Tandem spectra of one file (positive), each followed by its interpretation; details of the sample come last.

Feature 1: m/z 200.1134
69.0339	999	C4H5O+
147.0654	431	C6H11O4+ loss of 2 H2O + NH3
129.0549	344	C6H9O3+ loss of H9NO3
159.0281	280
165.0760	229	C6H13O5+ loss of H2O + NH3
111.0442	210	C6H7O2+ loss of H11NO4
99.0442	204	C5H7O2+
183.0867	184	C6H15O6+ loss of NH3
83.0494	167	C5H7O+
85.0286	142	C4H5O2+
128.9511	108
87.0443	97	C4H7O2+
57.0340	89	C3H5O+
159.0497	76
Annotation: Level 3: C6H14O6 | [M+NH4]+ | Mannitol or isomer | OCC(O)C(O)C(O)C(O)CO. Compound class: Organic oxygen compounds > Organooxygen compounds. Retention time: 0.7 min.

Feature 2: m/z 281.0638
69.0339	999	C4H5O+
147.0653	550	C6H11O4+
183.0868	503	C6H15O6+ loss of H3PO4
165.0761	460
129.0547	396	C6H9O3+
99.0443	265	C5H7O2+
111.0443	213	C6H7O2+
87.0443	140	C4H7O2+
83.0494	133	C5H7O+
85.0287	128	C4H5O2+
57.0341	82	C3H5O+
81.0341	66	C5H5O+
174.9691	56
118.0863	40
Annotation: The ion is best explained as C6H18O10P+. Retention time: 0.8 min.

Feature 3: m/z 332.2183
159.1131	999	C7H15N2O2+
146.1177	547	C7H16NO2+
86.0966	320	C5H12N+
187.1079	230	C8H15N2O3+
72.0812	172	C4H10N+
114.0915	87	C6H12NO+
87.0555	55	C3H7N2O+
60.0449	41	C2H6NO+
308.8708	25
Annotation: Ion C15H30N3O5+, likely [M+H]+ of C15H29N3O5; structure open. Retention time: 3.9 min.

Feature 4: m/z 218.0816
200.0709	999	C12H10NO2+ loss of H2O
172.0759	966	C11H10NO+ loss of CH2O2
95.0493	920	C6H7O+
144.0810	480	C10H10N+ loss of C2H2O3
176.9722	423
190.0865	318	C11H12NO2+ loss of CO
218.0816	292	precursor
176.0709	278	C10H10NO2+ loss of C2H2O
62.0605	230
128.9508	205
154.0654	176	C11H8N+ loss of CH2O2 + H2O
182.0600	172	C12H8NO+ loss of 2 H2O
146.0602	150	C9H8NO+ loss of C3H4O2
162.0915	118	C10H12NO+ loss of C2O2
Annotation: Ion formula C12H12NO3+; adduct and structure open. Retention time: 4.5 min.
Ranked candidates for C12H13NO4 [M+H-H2O]+: O=Cc1ccc(CO)n1Cc1ccc(CO)o1 0.30 | not listed 0.70

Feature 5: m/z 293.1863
120.0810	999	C8H10N+
146.1178	355	C7H16NO2+
86.0967	193	C5H12N+
293.1870	79	precursor
233.1659	39
Annotation: Ion C16H25N2O3+, likely [M+H]+ of C16H24N2O3; structure open. Likely class: Carboxylic acids and derivatives. Retention time: 5.0 min.
Ranked candidates for C16H24N2O3 [M+H]+: COC(=O)C(CC(C)C)NC(=O)C(N)Cc1ccccc1 0.46 | COC(=O)C(Cc1ccccc1)NC(=O)C(N)CC(C)C 0.07 | CCC(C)C(NC(=O)C(N)Cc1ccccc1)C(=O)OC (in silico) 0.03 | not listed 0.44

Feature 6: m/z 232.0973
232.0972	999	precursor
144.0810	604	C10H10N+ loss of C3H4O3
196.0758	446	C13H10NO+ loss of 2 H2O
214.0866	443	C13H12NO2+ loss of H2O
158.0967	322	C11H12N+ loss of C2H2O3
186.0917	236	C12H12NO+ loss of CH2O2
160.0760	176	C10H10NO+ loss of C3H4O2
168.0810	126	C12H10N+ loss of CH2O2 + H2O
130.0653	63	C9H8N+
188.0705	62	C11H10NO2+ loss of C2H4O
146.0601	52	C9H8NO+ loss of C4H6O2
158.0607	51	C10H8NO+ loss of C3H6O2
191.1042	49
174.0919	48	C11H12NO+ loss of C2H2O2
Annotation: Ion C13H14NO3+, likely [M+H]+ of C13H13NO3; structure open. Retention time: 5.2 min.

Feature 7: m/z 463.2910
86.0966	999	C5H12N+
191.1181	716	C11H15N2O+
120.0809	715	C8H10N+
219.1132	486	C12H15N2O2+
245.1863	431	C12H25N2O3+
332.1973	100	C18H26N3O3+
287.1759	33
219.0928	32
311.8120	22
410.0706	21
Annotation: Ion C24H39N4O5+, likely [M+H]+ of C24H38N4O5; structure open. Likely class: Polypeptides. Retention time: 5.8 min.
Ranked candidates for C24H38N4O5 [M+H]+: CC(C)CC(NC(=O)C(CC(C)C)NC(=O)C(Cc1ccccc1)NC(=O)C(C)N)C(=O)O (in silico) 0.14 | CCC(C)C(NC(=O)C(CC(C)C)NC(=O)C(Cc1ccccc1)NC(=O)C(C)N)C(=O)O (in silico) 0.04 | not listed 0.82

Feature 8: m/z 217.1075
217.1072	999	precursor
89.0599	763	C4H9O2+
55.0548	210	C4H7+
73.0651	189	C4H9O+
91.0391	116	C3H7O3+
117.0548	99	C5H9O3+
63.0445	70	C2H7O2+
57.0340	48	C3H5O+
145.0491	43	C6H9O4+ loss of C4H8O
111.0439	41	C6H7O2+
71.0498	40	C4H7O+
95.0858	37	C7H11+
165.2006	34
145.0861	32	C7H13O3+ loss of C3H4O2
Annotation: Formula only (level 4): C10H16O5, [M+H]+. Retention time: 5.8 min.

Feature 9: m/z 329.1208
329.1208	999	precursor
145.0860	809	C7H13O3+
185.0422	717	C6H10NaO5+
73.0652	298	C4H9O+
217.1074	86	C10H17O5+
167.0677	69	C7H12NaO3+
285.0939	59
239.0893	50	C10H16NaO5+ loss of C3H6O3
257.0635	36	C9H14NaO7+ loss of C4H8O
265.0385	34
55.0547	33	C4H7+
189.9760	30
288.0512	28
231.0113	24
Annotation: Ion C13H22NaO8+, likely [M+Na]+ of C13H22O8; structure open. Retention time: 5.8 min.

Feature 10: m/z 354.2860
59.0497	999	C3H7O+
117.0912	423	C6H13O2+
309.2276	338	C15H33O6+ loss of C2H7N
175.1330	145	C9H19O3+
57.0341	125	C3H5O+
89.0598	39
193.1426	37
133.0861	36
99.0805	30
211.7641	20
Annotation: Ion C17H40NO6+, likely [M+NH4]+ of C17H36O6; structure open. Likely class: Organooxygen compounds. Retention time: 5.9 min.
Ranked candidates for C17H36O6 [M+NH4]+: CCOCC(C)OCC(C)OCC(C)OCC(C)OCC(C)O 0.46 | CCOC(C)COC(C)COC(C)COC(C)COC(C)CO 0.29 | not listed 0.25

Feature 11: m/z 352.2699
57.0341	999	C3H5O+
307.2117	398	C15H31O6+ loss of C2H7N
133.0863	339	C6H13O3+
157.1230	302	C9H17O2+
99.0809	249	C6H11O+
352.2722	204	precursor
89.0601	186	C4H9O2+
59.0499	182	C3H7O+
191.1279	172	C9H19O4+
101.0967	126	C6H13O+
115.0758	92	C6H11O2+
151.0970	90	C6H15O4+
103.0755	87	C5H11O2+
84.0756	72
Annotation: Ion formula probably C17H38NO6+. Retention time: 6.3 min.

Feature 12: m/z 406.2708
120.0810	999	C8H10N+
86.0966	715	C5H12N+
233.1652	676	C14H21N2O+
146.1179	320	C7H16NO2+
261.1603	218	C15H21N2O2+
259.2020	59	C13H27N2O3+
74.0967	31
Annotation: Ion C22H36N3O4+, likely [M+H]+ of C22H35N3O4; structure open. Likely class: Polypeptides. Retention time: 6.4 min.

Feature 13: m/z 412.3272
59.0497	999	C3H7O+
117.0911	442	C6H13O2+
367.2690	178	C18H39O7+ loss of C2H7N
175.1329	143	C9H19O3+
57.0340	56	C3H5O+
115.0755	48	C6H11O2+
233.1745	39
Annotation: Ion C20H46NO7+, likely [M+NH4]+ of C20H42O7; structure open. Likely class: Organooxygen compounds. Retention time: 6.7 min.
Ranked candidates for C20H42O7 [M+NH4]+: CCOC(C)COC(C)COC(C)COC(C)COC(C)COC(C)CO 0.24 | CCOCC(C)OCC(C)OCC(C)OCC(C)OCC(C)OCC(C)O 0.20 | not listed 0.56

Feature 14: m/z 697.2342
135.0442	999	C8H7O2+
173.0600	763	C11H9O2+
233.0813	361	C13H13O4+
203.0705	304	C12H11O3+
215.0704	288	C13H11O3+
185.0599	264	C12H9O2+
187.0757	140	C12H11O2+
153.0550	60	C8H9O3+
267.0872	59	C13H15O6+
157.0650	57	C11H9O+
207.0657	53	C11H11O4+
177.0549	52	C10H9O3+
85.0286	49	C4H5O2+
81.0338	37
Annotation: Ion formula C32H41O17+; adduct and structure open. Retention time: 6.8 min.

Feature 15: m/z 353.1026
185.0600	999	C12H9O2+
151.0392	566	C8H7O3+
335.0915	349	C20H15O5+ loss of H2O
137.0236	290	C7H5O3+
305.0816	260	C19H13O4+ loss of CH4O2
293.0822	201	C18H13O4+ loss of C2H4O2
135.0440	164	C8H7O2+
186.0681	146	C12H10O2+•
277.0868	129	C18H13O3+ loss of C2H4O3
187.0756	122	C12H11O2+
275.0709	84	C18H11O3+ loss of C2H6O3
323.0914	83	C19H15O5+ loss of CH2O
157.0655	78	C11H9O+
263.0707	73	C17H11O3+ loss of C3H6O3
Annotation: Ion formula C20H17O6+; adduct and structure open. Retention time: 6.9 min.

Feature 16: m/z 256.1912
238.1805	999	C14H24NO2+ loss of H2O
62.0606	751	C2H8NO+
167.0858	158
239.1641	113	C14H23O3+ loss of NH3
256.1909	80	precursor
81.0703	78	C6H9+
149.1322	66	C11H17+
67.0546	59	C5H7+
93.0701	50	C7H9+
79.0547	29
107.0856	28
83.0857	25
Annotation: Ion formula C14H26NO3+; adduct and structure open. Retention time: 7.1 min.

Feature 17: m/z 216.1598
62.0606	999	C2H8NO+
198.1491	432	C11H20NO2+ loss of H2O
109.1014	224	C8H13+
199.1334	190	C11H19O3+ loss of NH3
67.0547	134	C5H7+
216.1597	130	precursor
133.9298	67
151.9399	60
173.1168	27
155.1069	26
174.9574	21
Annotation: Ion formula C11H22NO3+; adduct and structure open. Likely class: Organonitrogen compounds. May be an in-source fragment. Retention time: 7.1 min.

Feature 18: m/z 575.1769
135.0443	999	C8H7O2+
185.0600	514	C12H9O2+
173.0600	361	C11H9O2+
151.0390	239	C8H7O3+
203.0708	224	C12H11O3+
109.0285	169	C6H5O2+
335.0931	156
81.0337	142	C5H5O+
233.0805	140	C13H13O4+
187.0761	132	C12H11O2+
215.0712	108	C13H11O3+
69.0342	90	C4H5O+
127.0397	89	C6H7O3+
187.0609	88	C8H11O5+
Annotation: Ion C28H31O13+, likely [M+H]+ of C28H30O13; structure open. Likely class: Lignan glycosides. Retention time: 7.9 min.
Ranked candidates for C28H30O13 [M+H]+: CC(=O)OCC1OC(Oc2cc3c(cc2C2OCC4C(c5ccc6c(c5)OCO6)OCC24)OCO3)C(O)C(O)C1O (in silico) 0.19 | not listed 0.81

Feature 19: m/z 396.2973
57.0341	999	C3H5O+
157.1227	487	C9H17O2+
59.0497	224	C3H7O+
99.0805	181	C6H11O+
115.0755	152	C6H11O2+
89.0599	99	C4H9O2+
379.2674	87
101.0962	77	C6H13O+
81.0701	60	C6H9+
147.1015	54	C7H15O3+
205.1435	49	C10H21O4+
97.0652	40	C6H9O+
174.2151	26
117.0907	26
Annotation: Ion C19H42NO7+, likely [M+NH4]+ of C19H38O7; structure open. Likely class: Organooxygen compounds. Retention time: 7.9 min.
Ranked candidates for C19H38O7 [M+NH4]+: C=CCOCC(C)OCC(C)OCC(C)OCC(C)OCCOCCO (in silico) 0.11 | C=CCOCC(C)OCC(C)OCC(C)OCC(C)OCC(O)COC (in silico) 0.08 | not listed 0.81

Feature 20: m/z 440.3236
57.0341	999	C3H5O+
157.1227	488	C9H17O2+
99.0807	202	C6H11O+
115.0756	199	C6H11O2+
59.0498	159	C3H7O+
89.0600	130	C4H9O2+
133.0862	113	C6H13O3+
101.0963	73	C6H13O+
81.0703	47	C6H9+
423.2964	42	C21H43O8+ loss of NH3
215.1644	41	C12H23O3+
209.1391	38
249.1689	37
151.0967	35
Annotation: Ion C21H46NO8+, likely [M+NH4]+ of C21H42O8; structure open. Likely class: Organooxygen compounds. Retention time: 8.1 min.
Ranked candidates for C21H42O8 [M+NH4]+: C=CCOCC(C)OCC(C)OCC(C)OCC(C)OCCOCCOCCO (in silico) 0.18 | C=C(C)OCC(C)OCC(C)OCC(C)OCC(C)OCCOCCOCCO (in silico) 0.03 | not listed 0.79

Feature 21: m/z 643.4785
195.1382	999	C12H19O2+
277.2166	731	C18H29O2+
295.2272	547	C18H31O3+
213.1487	425	C12H21O3+
149.1327	420	C11H17+
81.0701	346	C6H9+
67.0547	249	C5H7+
135.1169	216	C10H15+
93.0700	213	C7H9+
133.1013	198	C10H13+
159.1171	194	C12H15+
151.1120	191	C10H15O+
95.0857	169	C7H11+
173.1177	165	C9H17O3+
Annotation: Ion formula C36H67O9+; adduct and structure open. This ion alone may not settle the call. Retention time: 8.2 min.

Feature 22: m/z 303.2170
249.1853	999	C16H25O2+ loss of 3 H2O
121.1016	207	C9H13+
93.0701	132	C7H9+
267.1964	123	C16H27O3+ loss of 2 H2O
107.0857	109	C8H11+
249.1608	76
137.0962	74	C9H13O+
151.1130	73	C10H15O+
133.1016	71	C10H13+
83.0857	67	C6H11+
231.1753	64	C16H23O+ loss of H8O4
67.0546	64	C5H7+
213.1649	64	C16H21+ loss of H10O5
81.0701	56	C6H9+
Annotation: Ion C16H31O5+, likely [M+H]+ of C16H30O5; structure open. Likely class: Fatty Acyls. Retention time: 8.4 min.

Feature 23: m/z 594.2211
135.0442	999	C8H7O2+
203.0706	179	C12H11O3+
173.0600	136	C11H9O2+
233.0813	112	C13H13O4+
81.0338	90	C5H5O+
187.0601	75	C8H11O5+
109.0287	73	C6H5O2+
215.0703	69	C13H11O3+
127.0391	57	C6H7O3+
185.0600	38
85.0287	32
187.0757	30
69.0339	26
97.0285	24
Annotation: Ion C28H36NO13+, likely [M+NH4]+ of C28H32O13; structure open. Retention time: 8.5 min.

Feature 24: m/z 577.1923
135.0442	999	C8H7O2+
173.0599	435	C11H9O2+
203.0703	285	C12H11O3+
185.0598	269	C12H9O2+
153.0549	192	C8H9O3+
215.0708	173	C13H11O3+
81.0337	158	C5H5O+
187.0756	148	C12H11O2+
233.0808	132	C13H13O4+
109.0287	91	C6H5O2+
325.1072	83	C19H17O5+
127.0390	83	C6H7O3+
337.1088	78	C20H17O5+
69.0339	78	C4H5O+
Annotation: Ion formula C28H33O13+; adduct and structure open. Retention time: 8.5 min.

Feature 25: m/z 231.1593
149.1327	999	C11H17+ loss of CH6O4
231.1594	729	precursor
167.1433	481	C11H19O+ loss of CH2O2 + H2O
83.0858	297	C6H11+
69.0703	231	C5H9+
81.0701	219	C6H9+
93.0700	200	C7H9+
107.0857	192	C8H11+
213.1488	189	C12H21O3+ loss of H2O
97.0650	175	C6H9O+
159.1171	155	C12H15+ loss of H8O4
121.1014	146	C9H13+
111.0806	146	C7H11O+
95.0857	136	C7H11+
Annotation: Ion C12H23O4+, likely [M+H]+ of C12H22O4; structure open. Likely class: Fatty Acyls. Retention time: 8.5 min.
Ranked candidates for C12H22O4 [M+H]+: Dodecanedioic acid, O=C(O)CCCCCCCCCCC(=O)O 0.39 | not listed 0.61

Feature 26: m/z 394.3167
57.0341	999	C3H5O+
157.1226	668	C9H17O2+
59.0497	415	C3H7O+
349.2596	330	C18H37O6+ loss of C2H7N
99.0803	225	C6H11O+
115.0756	205	C6H11O2+
117.0913	139	C6H13O2+
215.1638	99	C12H23O3+
394.3154	68	precursor
81.0702	68	C6H9+
101.0963	66	C6H13O+
201.8348	41
90.0584	37
87.0442	35
Annotation: Ion formula C20H44NO6+; adduct and structure open. Likely class: Organooxygen compounds. Retention time: 8.5 min.

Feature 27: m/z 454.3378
57.0341	999	C3H5O+
157.1224	577	C9H17O2+
59.0497	230	C3H7O+
99.0806	217	C6H11O+
115.0755	207	C6H11O2+
89.0599	95	C4H9O2+
215.1647	74	C12H23O3+
81.0703	53	C6H9+
101.0962	50	C6H13O+
437.3120	41	C22H45O8+ loss of NH3
356.2962	30
377.9159	27
245.2715	25
Annotation: Ion C22H48NO8+, likely [M+NH4]+ of C22H44O8; structure open. Likely class: Organooxygen compounds. Retention time: 8.7 min.

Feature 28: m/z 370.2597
85.0286	999	C4H5O2+
60.0814	174	C3H10N+
307.1906	136	C18H27O4+ loss of C2H9NO
289.1809	112	C18H25O3+ loss of C2H11NO2
95.0857	105	C7H11+
81.0702	94	C6H9+
107.0855	88	C8H11+
311.2230	82	C18H31O4+ loss of C2H5NO
121.1015	79	C9H13+
67.0546	76	C5H7+
57.0342	65	C3H5O+
223.1339	60	C13H19O3+
144.1020	59	C7H14NO2+
135.1178	56	C10H15+
Annotation: Level 3: CAR 13:2;O | C20H35NO5 | [M+H]+. Retention time: 9.2 min.

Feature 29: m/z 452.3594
57.0341	999	C3H5O+
157.1225	711	C9H17O2+
59.0497	461	C3H7O+
99.0807	231	C6H11O+
115.0756	194	C6H11O2+
101.0963	96	C6H13O+
117.0913	83	C6H13O2+
81.0701	76	C6H9+
407.2978	57
58.0373	54
87.0442	51	C4H7O2+
306.9489	51
413.2530	49
57.9633	48
Annotation: Ion C23H50NO7+, likely [M+NH4]+ of C23H46O7; structure open. Likely class: Organooxygen compounds. Retention time: 9.4 min.

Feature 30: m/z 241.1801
241.1800	999	precursor
181.1589	516
141.1276	457	C9H17O+
57.0704	453	C4H9+
71.0859	440	C5H11+
81.0702	348	C6H9+
121.1013	215	C9H13+
67.0548	207	C5H7+
123.1170	175	C9H15+
223.1695	170	C14H23O2+ loss of H2O
95.0857	150	C7H11+
93.0701	131	C7H9+
177.1640	116	C13H21+ loss of CH2O2 + H2O
133.1011	110
Annotation: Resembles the [M+H-H2O]+ spectrum of 8-hydroxy-8-(3-octyloxiran-2-yl)octanoic acid (CCCCCCCCC1OC1C(O)CCCCCCC(=O)O, m/z 297.2424); the precursor differs by -C4H8. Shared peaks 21, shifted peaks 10. Ion formula C14H25O3+. The formula is firmer than the structure. Retention time: 9.6 min.

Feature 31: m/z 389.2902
279.2323	999	C18H31O2+
95.0857	812	C7H11+
81.0702	791	C6H9+
353.2691	624	C21H37O4+ loss of 2 H2O
67.0547	479	C5H7+
85.1015	425	C6H13+
113.0962	412	C7H13O+
147.1171	387	C11H15+
109.1013	359	C8H13+
71.0860	352	C5H11+
261.2219	344	C18H29O+
371.2800	327	C21H39O5+ loss of H2O
99.0806	324	C6H11O+
149.1324	278	C11H17+
Annotation: Ion C21H41O6+, likely [M+H]+ of C21H40O6; structure open. Likely class: Fatty Acyls. Retention time: 9.7 min.

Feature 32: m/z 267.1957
267.1960	999	precursor
239.2010	676	C15H27O2+ loss of CO
95.0857	319	C7H11+
81.0701	248	C6H9+
249.1851	214	C16H25O2+ loss of H2O
109.1014	193	C8H13+
57.0341	190	C3H5O+
121.1011	160	C9H13+
107.0857	153	C8H11+
203.1793	137	C15H23+ loss of CH2O2 + H2O
85.0651	126	C5H9O+
147.1168	114	C11H15+
93.0701	98	C7H9+
133.1015	86	C10H13+
Annotation: Ion formula C16H27O3+; adduct and structure open. Retention time: 9.8 min.

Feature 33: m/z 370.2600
370.2596	999	precursor
293.2120	448	C18H29O3+ loss of C2H7NO2
60.0449	331	C2H6NO+
139.1119	284	C9H15O+
156.1384	247	C9H18NO+
138.1275	219	C9H16N+
100.1121	214	C6H14N+
151.1117	196	C10H15O+
275.2009	164	C18H27O2+ loss of C2H9NO3
352.2483	134	C20H34NO4+ loss of H2O
292.2278	130	C18H30NO2+ loss of C2H6O3
67.0547	126	C5H7+
81.0704	117	C6H9+
125.0961	116	C8H13O+
Annotation: Ion formula C20H36NO5+; adduct and structure open. Retention time: 9.9 min.

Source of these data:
Acquired on: Q Exactive
Sample: extract: methanol-water 4:1; method: reverse phase C18, positive ESI, Q Exactive; material: Burger
Study: Burger ingredients common human diet
MassIVE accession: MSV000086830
